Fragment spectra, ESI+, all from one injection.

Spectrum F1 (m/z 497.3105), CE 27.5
strong (>30%): 147.0439 [C9H7O2+]
medium (5-30%): 81.0705 [C6H9+] 91.0547 [C7H7+] 119.0492 [C8H7O+]
weak (<5%): 67.0549 93.0704 147.1165 148.0472 267.1589 269.1744 479.2994
ID: Tentative composition C27H45O8+. Confidence 0.84.

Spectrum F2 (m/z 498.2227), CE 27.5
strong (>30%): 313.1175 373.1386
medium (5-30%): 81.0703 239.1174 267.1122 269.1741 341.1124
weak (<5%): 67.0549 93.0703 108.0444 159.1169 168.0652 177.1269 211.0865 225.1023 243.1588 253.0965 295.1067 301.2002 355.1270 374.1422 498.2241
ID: Not annotated.

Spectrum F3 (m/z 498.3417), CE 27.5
strong (>30%): 67.0549 [C5H7+] 81.0705 [C6H9+] 93.0702 [C7H9+] 269.1743 [C15H25O4+] 463.3050 [C27H43O6+ loss of H2O + NH3]
medium (5-30%): 55.0551 [C4H7+] 57.0342 [C3H5O+] 69.0706 [C5H9+] 79.0548 [C6H7+] 83.0861 [C6H11+] 91.0548 [C7H7+] 95.0860 [C7H11+] 97.0287 [C5H5O2+] 97.0653 [C6H9O+] 105.0702 [C8H9+] 107.0858 [C8H11+] 109.1014 [C8H13+] 117.0701 [C9H9+] 119.0855 [C9H11+] 121.1015 [C9H13+] 131.0855 [C10H11+] 133.1011 [C10H13+] 135.1169 [C10H15+] 149.1322 [C11H17+] 159.1169 [C12H15+] 195.1376 [C12H19O2+] 337.2729 [C21H37O3+ loss of C6H11NO4] 445.2934
ID: Ion C27H48NO7+, likely [M+NH4]+ of C27H44O7; structure open. Confidence 0.99.

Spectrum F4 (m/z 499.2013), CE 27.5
strong (>30%): 145.0858 [C7H13O3+]
medium (5-30%): 71.0498 [C4H7O+] 127.0753 [C7H11O2+] 131.0702 [C6H11O3+] 191.0912 [C8H15O5+]
weak (<5%): 85.0290 85.0653 97.0287 109.0286 113.0599 [C6H9O2+] 127.0392 173.0807 335.1332 [C14H23O9+ loss of C6H12O5]
ID: Ion C20H35O14+, likely [M+H]+ of C20H34O14; structure open. Confidence 0.87.

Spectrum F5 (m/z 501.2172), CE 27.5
strong (>30%): 71.0498 [C4H7O+] 145.0857 [C7H13O3+]
medium (5-30%): 85.0653 [C5H9O+] 113.0598 [C6H9O2+] 127.0390 [C6H7O3+] 127.0753 [C7H11O2+] 131.0702 [C6H11O3+] 191.0913 [C8H15O5+] 335.1327
weak (<5%): 67.0549 69.0342 [C4H5O+] 81.0340 83.0498 85.0289 [C4H5O2+] 95.0495 97.0288 109.0286 146.0895 173.0806 207.1381 317.1227 465.1955
ID: Ion C20H37O14+, likely [M+H]+ of C20H36O14; structure open. Confidence 0.94.

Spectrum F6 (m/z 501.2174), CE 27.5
strong (>30%): 71.0498 [C4H7O+] 145.0858 [C7H13O3+]
medium (5-30%): 85.0654 [C5H9O+] 113.0600 [C6H9O2+] 127.0388 [C6H7O3+] 127.0754 [C7H11O2+] 131.0702 [C6H11O3+] 191.0915 [C8H15O5+] 207.1374 [C13H19O2+] 335.1331 [C14H23O9+ loss of C6H14O5]
weak (<5%): 67.0549 69.0342 81.0340 83.0496 85.0290 [C4H5O2+] 95.0496 97.0287 109.0287 149.0958 173.0809 189.1270 317.1235 465.1958
ID: Ion C20H37O14+, likely [M+H]+ of C20H36O14; structure open. Confidence 0.94.

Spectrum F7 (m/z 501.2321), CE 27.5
strong (>30%): 207.1377 [C13H19O2+]
medium (5-30%): 69.0342 [C4H5O+] 81.0704 [C6H9+] 83.0496 [C5H7O+] 85.0290 [C4H5O2+] 93.0703 [C7H9+] 95.0861 [C7H11+] 105.0702 [C8H9+] 107.0857 [C8H11+] 119.0856 [C9H11+] 121.1013 [C9H13+] 133.1011 [C10H13+] 145.1012 [C11H13+] 147.1168 [C11H15+] 159.1166 [C12H15+] 161.0962 [C11H13O+] 163.1115 [C11H15O+] 171.1165 [C13H15+] 177.1272 [C12H17O+] 189.1272 [C13H17O+] 501.2302 [C24H37O11+ precursor]
weak (<5%): 67.0548 [C5H7+] 69.0706 [C5H9+] 91.0545 [C7H7+] 97.0288 [C5H5O2+] 109.1013 [C8H13+] 121.0650 [C8H9O+] 161.1322 [C12H17+]
ID: Ion formula C24H37O11+; adduct and structure open. Confidence 1.00.

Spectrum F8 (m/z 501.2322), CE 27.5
strong (>30%): 207.1377 [C13H19O2+]
medium (5-30%): 69.0342 [C4H5O+] 81.0705 [C6H9+] 83.0497 [C5H7O+] 85.0290 [C4H5O2+] 93.0703 [C7H9+] 95.0859 [C7H11+] 105.0702 [C8H9+] 107.0858 [C8H11+] 119.0856 [C9H11+] 121.1013 [C9H13+] 133.1012 [C10H13+] 145.1010 [C11H13+] 147.1167 [C11H15+] 159.1168 [C12H15+] 163.1116 [C11H15O+] 177.1273 [C12H17O+] 189.1271 [C13H17O+] 501.2314 [C24H37O11+ precursor]
weak (<5%): 79.0548 [C6H7+] 97.0289 [C5H5O2+] 109.1013 [C8H13+] 131.0703 [C6H11O3+] 131.0858 [C10H11+] 147.0799 [C10H11O+] 161.0959 161.1324 [C12H17+] 171.1166 [C13H15+]
ID: Ion formula C24H37O11+; adduct and structure open. Confidence 1.00.

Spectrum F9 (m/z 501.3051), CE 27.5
strong (>30%): 67.0549 [C5H7+] 69.0342 [C4H5O+] 69.0706 [C5H9+] 71.0498 [C4H7O+] 81.0704 [C6H9+] 91.0547 [C7H7+] 93.0703 [C7H9+] 95.0860 [C7H11+] 105.0701 [C8H9+] 107.0857 [C8H11+] 109.0650 [C7H9O+] 109.1014 [C8H13+] 119.0856 [C9H11+] 121.1013 [C9H13+] 125.0961 [C8H13O+] 127.1118 [C8H15O+] 133.1011 [C10H13+] 145.1011 [C11H13+] 147.1169 [C11H15+] 151.1118 [C10H15O+] 155.1066 [C9H15O2+] 159.1164 [C12H15+] 175.1482 [C13H19+] 187.1483 [C14H19+] 221.1532 [C14H21O2+] 303.2314 [C20H31O2+ loss of C6H14O7] 321.2423 [C20H33O3+ loss of C6H12O6]
medium (5-30%): 131.0855 [C10H11+]
ID: Ion C26H45O9+; neutral C26H44O9, RDBE 5; structure open.

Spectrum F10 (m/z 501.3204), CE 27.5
strong (>30%): 81.0705 [C6H9+] 91.0547 [C7H7+] 93.0703 [C7H9+] 95.0860 [C7H11+] 105.0701 [C8H9+] 107.0859 [C8H11+] 109.1014 [C8H13+] 119.0856 [C9H11+] 121.1014 [C9H13+] 131.0856 [C10H11+] 133.1012 [C10H13+] 145.1010 [C11H13+] 147.1165 [C11H15+] 157.1009 [C12H13+] 159.1166 [C12H15+] 173.1326 [C13H17+] 175.1479 [C13H19+] 185.1327 [C14H17+] 187.1480 [C14H19+] 191.1425 [C13H19O+] 199.1479 [C15H19+] 201.1634 [C15H21+] 391.2997 [C28H39O+ loss of C2H6O5] 419.2921 437.3047 [C29H41O3+ loss of CH2O2 + H2O] 455.3149 465.2993 [C30H41O4+ loss of 2 H2O] 483.3103 [C30H43O5+ loss of H2O]
ID: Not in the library, but it fragments like ilexgeninA (CC1CCC2(C(=O)O)CCC3(C)C(=CCC4C5(C)CCC(O)C(C)(C(=O)O)C5CCC43C)C2C1(C)O) offset by -2.0157 = -H2. 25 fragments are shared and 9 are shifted. So [M+H]+ of C30H44O6. Suggests two fewer hydrogens (one more ring or double bond). The scaffold is a hypothesis.

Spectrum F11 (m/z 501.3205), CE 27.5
strong (>30%): 81.0705 [C6H9+] 93.0703 [C7H9+] 95.0859 [C7H11+] 105.0701 [C8H9+] 107.0858 [C8H11+] 109.1014 [C8H13+] 119.0856 [C9H11+] 121.1013 [C9H13+] 131.0855 [C10H11+] 133.1012 [C10H13+] 145.1010 [C11H13+] 147.1167 [C11H15+] 159.1168 [C12H15+] 173.1323 [C13H17+] 175.1481 [C13H19+] 185.1323 [C14H17+] 187.1481 [C14H19+] 191.1428 [C13H19O+] 199.1480 [C15H19+] 201.1635 [C15H21+] 437.3050 [C29H41O3+ loss of CH2O2 + H2O]
medium (5-30%): 135.1167 [C10H15+] 157.1009 [C12H13+] 161.1322 [C12H17+] 189.1638 [C14H21+] 213.1633 [C16H21+] 391.2996 [C28H39O+ loss of C2H6O5] 455.3144
ID: Level 3: related to the [M+H]+ ion of ilexgeninA, CC1CCC2(C(=O)O)CCC3(C)C(=CCC4C5(C)CCC(O)C(C)(C(=O)O)C5CCC43C)C2C1(C)O, with -H2 (-2.0157 Da). 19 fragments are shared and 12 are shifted. Formula C30H44O6, [M+H]+. The scaffold is a hypothesis.

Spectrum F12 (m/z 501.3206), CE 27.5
strong (>30%): 81.0704 [C6H9+] 93.0703 [C7H9+] 95.0859 [C7H11+] 105.0701 [C8H9+] 107.0857 [C8H11+] 109.1014 [C8H13+] 119.0856 [C9H11+] 121.1013 [C9H13+] 131.0854 [C10H11+] 133.1011 [C10H13+] 145.1009 [C11H13+] 147.1166 [C11H15+] 159.1166 [C12H15+] 173.1322 [C13H17+] 175.1480 [C13H19+] 185.1322 [C14H17+] 187.1480 [C14H19+] 201.1637 [C15H21+] 437.3041 455.3181
medium (5-30%): 67.0549 [C5H7+] 69.0706 79.0548 [C6H7+] 91.0547 [C7H7+] 135.1165 [C10H15+] 161.1323 [C12H17+] 191.1429 [C13H19O+] 199.1475 [C15H19+]
ID: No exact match. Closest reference: 9-acetyl-17-hydroxy-10,14-dimethyl-20-oxahexacyclo[11.9.0.0<2,10>.0<4,9>.0<14, 19>.0<19,21>]docosane, CC(=O)C12CCCCC1CC1C3CC4OC45CC(O)CCC5(C)C3CCC12C ([M+H-H2O]+ 369.2788), shifted by +132.0423 (+C5H8O4). (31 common, 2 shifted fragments) That gives C30H45O6+. The formula is firmer than the structure.

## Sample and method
Organism listed for the study: Quercus aliena var. acutiserrata
Instrument: Q Exactive
Study: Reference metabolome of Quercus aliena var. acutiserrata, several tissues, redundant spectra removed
